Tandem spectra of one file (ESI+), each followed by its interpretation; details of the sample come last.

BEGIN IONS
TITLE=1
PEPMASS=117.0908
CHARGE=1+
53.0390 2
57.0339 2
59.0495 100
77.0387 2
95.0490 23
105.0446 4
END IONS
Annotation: The ion is C6H13O2+. Retention 3.4 min.
Peak assignments: 59.0495: C3H7O+ loss of C3H6O

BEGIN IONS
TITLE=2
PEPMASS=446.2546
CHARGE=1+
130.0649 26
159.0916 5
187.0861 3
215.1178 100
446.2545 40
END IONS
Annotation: The ion is C26H32N5O2+. Likely class: Indoles and derivatives. Retention 3.6 min.
Peak assignments: 446.2545: C26H32N5O2+ (precursor) | 215.1178: C13H15N2O+ | 159.0916: C10H11N2+ | 130.0649: C9H8N+

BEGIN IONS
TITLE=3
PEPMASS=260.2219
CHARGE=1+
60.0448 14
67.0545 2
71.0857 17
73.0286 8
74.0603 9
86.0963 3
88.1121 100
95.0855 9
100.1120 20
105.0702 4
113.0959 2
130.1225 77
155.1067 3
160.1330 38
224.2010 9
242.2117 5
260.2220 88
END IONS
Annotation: The ion is C14H30NO3+. Retention 3.4 min.
Peak assignments: 260.2220: C14H30NO3+ (precursor) | 242.2117: C14H28NO2+ loss of H2O | 224.2010: C14H26NO+ loss of 2 H2O | 160.1330: C8H18NO2+ | 130.1225: C7H16NO+ | 100.1120: C6H14N+ | 95.0855: C7H11+ | 88.1121: C5H14N+ | 74.0603: C3H8NO+ | 73.0286: C3H5O2+ | 71.0857: C5H11+ | 60.0448: C2H6NO+

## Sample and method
Source given for the study: environmental samples
MS platform: Q Exactive
Method: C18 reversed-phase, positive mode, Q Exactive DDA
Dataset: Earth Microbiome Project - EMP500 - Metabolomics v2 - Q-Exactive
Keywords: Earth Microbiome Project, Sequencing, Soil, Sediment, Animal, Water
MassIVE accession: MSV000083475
